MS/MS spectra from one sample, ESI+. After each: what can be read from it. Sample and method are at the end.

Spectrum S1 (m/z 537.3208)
strong (>30%): 85.0286 [C4H5O2+] 126.0221 [C2H8NO3S+]
medium (5-30%): 60.0813 [C3H10N+] 412.3061 [C23H42NO5+] 144.1021 [C7H14NO2+] 231.1132 [C13H15N2O2+] 287.2223 [C16H31O4+] 81.0701 [C6H9+] 95.0857 [C7H11+] 109.1014 [C8H13+] 537.3214 [precursor] 135.1170 [C10H15+] 121.1013 [C9H13+] 358.2050 [C18H32NO4S+] 123.1170 [C9H15+] 205.1952 [C15H25+] 69.0703 [C5H9+] 93.0701 [C7H9+]
weak (<5%): 162.1128 [C7H16NO3+] 133.1013 [C10H13+] 413.3092 107.0856 [C8H11+] 67.0547 [C5H7+] 83.0858 [C6H11+] 149.1327 [C11H17+] 119.0859 [C9H11+] 223.2061 147.1171 97.1014 111.0805 86.0320 153.1276 269.2117 108.0115 139.1119 411.3226
-> Ion C25H49N2O8S+, likely [M+H]+ of C25H48N2O8S; structure open. Elutes at 217 s.
Structure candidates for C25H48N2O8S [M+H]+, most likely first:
C[N+](C)(C)CC(CC(=O)[O-])OC(=O)CCCCCCCCCCCCCCC(=O)NCCS(=O)(=O)O (in silico): 21%
none of these: 79%

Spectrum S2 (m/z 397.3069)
strong (>30%): 70.0656 [C4H8N+] 72.0812 [C4H10N+] 361.2857 [C22H37N2O2+ (2 H2O lost)]
medium (5-30%): 379.2962 [C22H39N2O3+ (H2O lost)] 58.0657 [C3H8N+] 81.0702 [C6H9+] 121.1014 [C9H13+] 95.0857 [C7H11+] 107.0857 [C8H11+] 317.2093 93.0701 [C7H9+] 149.1328 [C11H17+] 135.1171 [C10H15+] 67.0547 [C5H7+] 133.1015 [C10H13+] 397.3065 [precursor] 362.2889 245.1863 [C12H25N2O3+] 381.3121 109.1015 [C8H13+] 272.1284 69.0703 [C5H9+] 105.0701 [C8H9+] 332.2595 [C21H34NO2+ (CH7NO2 lost)] 335.2196 88.0759 [C4H10NO+] 119.0858 [C9H11+] 228.1598 [C12H22NO3+] 79.0546 [C6H7+] 125.0964 [C8H13O+] 147.1171 [C11H15+] 55.0548 [C4H7+] 123.1169 [C9H15+] 126.0916 [C7H12NO+] 91.0544 [C7H7+] 163.1484 [C12H19+]
-> Ion formula C22H41N2O4+; adduct and structure open. Elutes at 212 s.

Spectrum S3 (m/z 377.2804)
strong (>30%): 359.2699 [C22H35N2O2+ (H2O lost)] 72.0812 [C4H10N+] 342.2434 [C22H32NO2+ (H2O + NH3 lost)] 377.2805 [precursor]
medium (5-30%): 360.2732 121.1014 [C9H13+] 93.0701 [C7H9+] 271.1697 243.1748 [C17H23O+] 107.0857 [C8H11+] 79.0546 [C6H7+] 67.0547 [C5H7+] 253.1593 147.0807 [C10H11O+] 225.1643 109.1014 [C8H13+] 81.0702 [C6H9+] 201.0912 [C13H13O2+] 95.0857 [C7H11+] 343.2469 151.0756 [C9H11O2+] 175.0757 [C11H11O2+] 70.0656 [C4H8N+] 288.1960 [C18H26NO2+ (C4H11NO lost)] 187.1120 [C13H15O+] 173.0965 [C12H13O+] 163.0756 [C10H11O2+] 215.1071 229.1226 203.1070 [C13H15O2+] 206.1179 [C12H16NO2+] 183.1172 [C14H15+] 69.0703 [C5H9+] 159.0807 [C11H11O+] 169.1013 [C13H13+] 125.0962 [C8H13O+]
-> Ion C22H37N2O3+, likely [M+H]+ of C22H36N2O3; structure open. Elutes at 215 s.

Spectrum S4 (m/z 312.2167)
strong (>30%): 85.0287 [C4H5O2+]
medium (5-30%): 312.2174 [precursor] 253.1439 [C14H21O4+ (C3H9N lost)] 169.1226 [C10H17O2+] 151.1121 [C10H15O+] 81.0702 [C6H9+] 60.0813 [C3H10N+] 293.2116 123.1170 [C9H15+]
weak (<5%): 67.0547 [C5H7+] 69.0703 275.2011 255.1596 109.1014 86.0320 254.1473 95.0857 294.2151 133.1014
-> Fragments are those of a acylcarnitine. Mass fits CAR 10:2, C17H29NO4, as [M+H]+. The chain is known only by its carbons and double bonds. Elutes at 216 s.

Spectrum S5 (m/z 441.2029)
strong (>30%): 177.0550 [C10H9O3+]
medium (5-30%): 145.0287 [C9H5O2+] 265.1552 [C14H21N2O3+] 178.0583
weak (<5%): 130.0502 248.1288 [C14H18NO3+] 266.1584 72.0812
-> Formula C24H28N2O6, ion [M+H]+. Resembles Diferuloyl putrescine (COc1cc(C=CC(=O)NCCCCNC(=O)C=Cc2ccc(O)c(OC)c2)ccc1O) but not peak for peak; possibly an isomer. Elutes at 207 s.

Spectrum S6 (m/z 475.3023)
strong (>30%): 132.1022 [C6H14NO2+] 86.0967 [C5H12N+] 326.2332 [C18H32NO4+] 308.2225 [C18H30NO3+]
medium (5-30%): 262.2170 [C17H28NO+] 135.1171 [C10H15+] 177.1277 [C12H17O+] 149.1328 [C11H17+] 327.2365 309.2260 133.1013 [C10H13+] 93.0701 [C7H9+] 280.2276 [C17H30NO2+] 128.1072 [C7H14NO+] 133.1057 107.0857 [C8H11+]
weak (<5%): 159.1172 [C12H15+] 81.0702 [C6H9+] 95.0857 [C7H11+] 263.2202 69.0703 87.1001 153.1278 121.1013 79.0545 73.0288
-> Ion C23H43N2O8+, likely [M+NH4]+ of C23H39NO8; structure open. Likely class: Carboxylic acids and derivatives. Elutes at 211 s.
Structure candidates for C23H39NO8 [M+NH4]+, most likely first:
CCC=CCC1C(CC(=O)NC(C(=O)O)C(C)CC)CCC1OC1OCC(O)C(O)C1O (in silico): 10%
none of these: 90%

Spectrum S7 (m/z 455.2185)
strong (>30%): 177.0549 [C10H9O3+]
medium (5-30%): 279.1709 [C15H23N2O3+] 145.0287 [C9H5O2+] 178.0583 280.1743
-> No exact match. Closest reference: Diferuloyl putrescine, COc1cc(C=CC(=O)NCCCCNC(=O)C=Cc2ccc(O)c(OC)c2)ccc1O ([M+H]+ 441.2020), shifted by +14.0157 (+CH2). (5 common, 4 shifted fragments) Ion C25H31N2O6+, neutral C25H30N2O6. Likely change: one more CH2 (methylated form or homolog). Treat the relationship as a lead only. Elutes at 202 s.

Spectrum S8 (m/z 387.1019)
strong (>30%): 147.0444 [C9H7O2+] 144.0811 [C10H10N+] 227.0013 [C9H7O5S+]
medium (5-30%): 145.0844 148.0476 290.1181 [C19H16NO2+ (H3NO3S lost)] 161.1076 [C10H13N2+]
weak (<5%): 228.0047 119.0494
-> Ion C19H19N2O5S+, likely [M+H]+ of C19H18N2O5S; structure open. Elutes at 204 s.
Structure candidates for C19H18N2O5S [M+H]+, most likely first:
O=C(C=Cc1ccc(OS(=O)(=O)O)cc1)NCCc1c[nH]c2ccccc12 (in silico): 22%
none of these: 78%

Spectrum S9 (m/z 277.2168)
strong (>30%): 277.2167 [precursor] 93.0701 [C7H9+] 81.0702 [C6H9+] 107.0857 [C8H11+] 121.1014 [C9H13+] 95.0857 [C7H11+] 79.0546 [C6H7+] 67.0547 [C5H7+] 135.1171 [C10H15+] 149.1326 [C11H17+]
medium (5-30%): 133.1014 [C10H13+] 119.0859 [C9H11+] 161.1329 [C12H17+] 147.1171 [C11H15+] 109.1014 [C8H13+] 105.0702 [C8H9+] 91.0544 [C7H7+] 149.0236 83.0858 [C6H11+] 131.0858 [C10H11+] 69.0703 [C5H9+] 163.1483 [C12H19+] 123.0808 [C8H11O+] 123.1171 [C9H15+] 97.0651 [C6H9O+] 145.1015 [C11H13+] 55.0548 [C4H7+] 147.0443 151.1121 [C10H15O+] 171.1380 [C10H19O2+] 171.1169 95.0494 [C6H7O+] 71.0859 [C5H11+] 207.1382 [C13H19O2+ (C5H10 lost)] 137.0964 [C9H13O+] 159.1169 [C12H15+]
-> Ion formula C18H29O2+; adduct and structure open. Elutes at 205 s.

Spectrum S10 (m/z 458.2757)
strong (>30%): 86.0967 [C5H12N+] 132.1022 [C6H14NO2+] 308.2225 [C18H30NO3+]
medium (5-30%): 326.2332 [C18H32NO4+] 135.1171 [C10H15+] 177.1277 [C12H17O+] 262.2170 [C17H28NO+] 149.1328 [C11H17+] 133.1013 [C10H13+] 93.0701 [C7H9+] 130.0501 [C5H8NO3+] 107.0857 [C8H11+] 309.2259 120.0810 [C8H10N+] 148.0607 [C5H10NO4+] 327.2365 128.1072 [C7H14NO+] 280.2278 [C17H30NO2+] 116.0709 [C5H10NO2+] 81.0702 [C6H9+] 95.0857 [C7H11+] 159.1172 [C12H15+] 87.1000
weak (<5%): 133.1057 79.0546 [C6H7+] 69.0703 263.2202 83.0494 84.0447 119.0858 121.1014 151.1484
-> Ion formula C23H40NO8+; adduct and structure open. Likely class: Carboxylic acids and derivatives. Elutes at 211 s.

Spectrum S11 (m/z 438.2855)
strong (>30%): 85.0286 [C4H5O2+] 123.0443 [C7H7O2+] 438.2858 [precursor]
medium (5-30%): 277.1803 [C17H25O3+] 60.0813 [C3H10N+] 177.0549 [C10H9O3+] 145.0287 [C9H5O2+] 163.0757 [C10H11O2+] 144.1022 [C7H14NO2+] 278.1838 379.2125 [C21H31O6+ (C3H9N lost)]
weak (<5%): 86.0320 124.0477 351.0869 249.1855 149.0599
-> CAR 17:4;O2, C24H39NO6, [M+H]+; acylcarnitine by its class-specific fragments. The places of the oxygens and of any double bond are not determined. Elutes at 216 s.

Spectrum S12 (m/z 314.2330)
strong (>30%): 85.0287 [C4H5O2+] 149.0601 [C9H9O2+] 314.2332 [precursor]
medium (5-30%): 153.1277 [C10H17O+] 60.0814 [C3H10N+] 105.0337 [C7H5O+] 255.1596 [C14H23O4+ (C3H9N lost)] 191.1070 81.0702 [C6H9+] 69.0704 [C5H9+]
weak (<5%): 135.1172 [C10H15+] 95.0858 [C7H11+] 109.1014 [C8H13+] 150.0634 93.0701 86.0320
-> CAR 10:1, C17H31NO4, [M+H]+; acylcarnitine by its class-specific fragments. Double-bond position and branching are not determined. Elutes at 210 s.

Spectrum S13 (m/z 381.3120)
strong (>30%): 72.0812 [C4H10N+] 89.1075 [C4H13N2+] 363.3011 [C22H39N2O2+ (H2O lost)]
medium (5-30%): 381.3122 [precursor] 81.0702 [C6H9+] 95.0857 [C7H11+] 346.2747 [C22H36NO2+ (H2O + NH3 lost)] 249.1966 [C15H25N2O+] 93.0701 [C7H9+] 229.1956 98.0602 [C5H8NO+] 109.1014 [C8H13+] 119.0857 [C9H11+] 85.0287 [C4H5O2+] 107.0857 [C8H11+] 121.1015 [C9H13+] 67.0547 [C5H7+] 145.1015 [C11H13+] 257.1905 131.0858 [C10H11+] 364.3047 159.1172 [C12H15+] 133.1013 [C10H13+] 135.1172 [C10H15+] 147.1169 [C11H15+] 105.0701 [C8H9+]
weak (<5%): 292.2273 [C18H30NO2+ (C4H11NO lost)] 69.0703 [C5H9+] 70.0656 [C4H8N+] 147.0443 [C9H7O2+] 223.1446 91.0544 115.0868 79.0545 112.1122 161.1326
-> Ion C22H41N2O3+, likely [M+H]+ of C22H40N2O3; structure open. Elutes at 208 s.
Structure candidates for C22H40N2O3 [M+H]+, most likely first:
CCCCCC(O)C=CC1CCC(=O)C1CCCCC(=O)NCCCCN (in silico): 11%
none of these: 89%

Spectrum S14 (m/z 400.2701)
strong (>30%): 85.0286 [C4H5O2+] 81.0702 [C6H9+] 95.0857 [C7H11+] 60.0813 [C3H10N+] 163.1484 [C12H19+] 121.1014 [C9H13+] 155.1433 [C10H19O+] 137.1327 [C10H17+]
medium (5-30%): 72.0812 [C4H10N+] 67.0547 [C5H7+] 107.0857 [C8H11+] 325.2013 [C18H29O5+ (C3H9NO lost)] 181.1590 [C12H21O+] 93.0701 [C7H9+] 228.0481 241.1802 [C14H25O3+] 400.2701 [precursor] 71.0859 [C5H11+] 144.1022 [C7H14NO2+] 57.0704 [C4H9+] 285.0696 199.1694 [C12H23O2+] 79.0545 [C6H7+] 83.0858 [C6H11+] 85.1014 [C6H13+] 97.1014 [C7H13+] 383.3274 109.1014 [C8H13+] 175.1485 [C13H19+] 135.1171 [C10H15+] 69.0703 [C5H9+] 55.0548 [C4H7+] 348.2902 366.3008 223.1695 [C14H23O2+] 97.0650 [C6H9O+]
-> Level 3: CAR 14:2;O2 | C21H37NO6 | [M+H]+. Elutes at 215 s.

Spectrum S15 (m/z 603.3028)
strong (>30%): 313.1762 [C15H25N2O5+] 116.0708 [C5H10NO2+] 263.1395 [C14H19N2O3+] 227.1031 [C10H15N2O4+] 120.0810 [C8H10N+] 200.0920 [C9H14NO4+] 86.0966 [C5H12N+] 341.1713 [C16H25N2O6+]
medium (5-30%): 357.1813 [C20H25N2O4+] 228.0870 [C10H14NO5+] 147.0444 [C9H7O2+] 295.1658 [C15H23N2O4+] 314.1800 182.0814 [C9H12NO3+] 269.1500 [C13H21N2O4+] 264.1429 177.0550 [C10H9O3+] 70.0656 [C4H8N+] 342.1747 144.0812 [C10H10N+] 184.0608 [C8H10NO4+] 183.0768 [C8H11N2O3+]
weak (<5%): 121.0844 228.1063 210.0766 [C10H12NO4+] 154.0865 [C8H12NO2+] 109.1014 [C8H13+] 323.0916 [C19H15O5+] 358.1849 201.0955 95.0858 126.0222 199.1082 151.0394 180.1023 213.1238
-> Ion C30H43N4O9+, likely [M+H]+ of C30H42N4O9; structure open. Elutes at 208 s.

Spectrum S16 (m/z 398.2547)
strong (>30%): 85.0287 [C4H5O2+] 398.2546 [precursor] 60.0813 [C3H10N+] 81.0702 [C6H9+] 67.0547 [C5H7+] 95.0857 [C7H11+]
medium (5-30%): 161.1328 [C12H17+] 135.1171 [C10H15+] 93.0701 [C7H9+] 133.1015 [C10H13+] 119.0858 [C9H11+] 69.0703 [C5H9+] 144.1022 [C7H14NO2+] 107.0857 [C8H11+] 109.1014 [C8H13+] 79.0546 [C6H7+] 123.1171 [C9H15+] 105.0701 [C8H9+] 91.0544 [C7H7+] 153.1277 [C10H17O+] 149.1328 [C11H17+] 179.1433 [C12H19O+] 159.1171 [C12H15+] 151.1121 [C10H15O+] 197.1539 [C12H21O2+] 83.0858 [C6H11+] 121.1015 [C9H13+] 71.0859 [C5H11+] 177.1277 [C12H17O+] 173.1329 [C13H17+] 97.0650 [C6H9O+] 57.0705 [C4H9+] 323.1859 [C18H27O5+ (C3H9NO lost)] 117.0701 [C9H9+] 121.0650 [C8H9O+] 109.0651 [C7H9O+]
-> Level 3: CAR 14:3;O2 | C21H35NO6 | [M+H]+. Elutes at 204 s.

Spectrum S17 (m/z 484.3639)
strong (>30%): 255.2111 [C19H27+] 253.1955 [C19H25+] 95.0857 [C7H11+] 81.0701 [C6H9+] 273.2218 271.2065 395.2946 [C27H39O2+ (H11NO4 lost)] 159.1172 [C12H15+] 83.0494 [C5H7O+] 113.0599 [C6H9O2+] 93.0701 [C7H9+] 133.1014 [C10H13+] 107.0857 [C8H11+] 109.0650 [C7H9O+] 147.1171 [C11H15+] 109.1014 [C8H13+] 145.1015 [C11H13+]
medium (5-30%): 293.1750 141.0913 [C8H13O2+] 105.0701 [C8H9+] 211.1484 [C16H19+] 95.0492 [C6H7O+] 180.1023 [C10H14NO2+] 163.0758 [C10H11O2+] 121.1014 [C9H13+] 123.0806 [C8H11O+] 135.1169 [C10H15+] 119.0856 [C9H11+] 283.2429 413.3062 [C27H41O3+ (H9NO3 lost)] 123.0443 [C7H7O2+] 161.1328 [C12H17+] 431.3163 [C27H43O4+ (2 H2O + NH3 lost)] 131.0858 [C10H11+] 67.0547 [C5H7+] 85.0649 [C5H9O+]
-> Ion formula C27H50NO6+; adduct and structure open. Likely class: Steroids and steroid derivatives. Elutes at 215 s.

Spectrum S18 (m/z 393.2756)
strong (>30%): 189.1124 [C9H17O4+] 125.0964 [C8H13O+] 277.2168 [C18H29O2+] 97.1014 [C7H13+] 171.1018 [C9H15O3+] 70.0656 [C4H8N+]
medium (5-30%): 295.2274 [C18H31O3+ (C4H6N2O lost)] 107.0857 [C8H11+] 229.1228 360.2176 67.0547 [C5H7+] 109.1014 [C8H13+] 83.0858 [C6H11+] 86.0967 [C5H12N+] 201.1277 [C14H17O+] 375.2651 [C22H35N2O3+ (H2O lost)] 81.0702 [C6H9+] 93.0701 [C7H9+] 87.0919 [C4H11N2+] 393.2757 [precursor] 95.0857 [C7H11+] 121.1015 [C9H13+] 79.0546 [C6H7+] 55.0548 [C4H7+] 135.0807 [C9H11O+] 357.2542 [C22H33N2O2+ (2 H2O lost)] 247.1334 [C15H19O3+] 314.2117 [C20H28NO2+ (C2H9NO2 lost)] 293.2113 [C18H29O3+] 139.1120 [C9H15O+] 378.2282 275.2012 [C18H27O2+] 135.1170 [C10H15+] 149.1328 [C11H17+] 332.2225 [C20H30NO3+ (C2H7NO lost)] 69.0703 [C5H9+]
-> Tentative composition C22H37N2O4+. Elutes at 212 s.

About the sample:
Species: Mus musculus
Acquired on: Q Exactive
Preparation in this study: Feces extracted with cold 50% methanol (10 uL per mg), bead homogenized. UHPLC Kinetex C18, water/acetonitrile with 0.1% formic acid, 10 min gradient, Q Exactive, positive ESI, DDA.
Material: feces
Method: C18 positive mode DDA Q Exactive
Data set: Maternal Infant Mouse Antibiotics
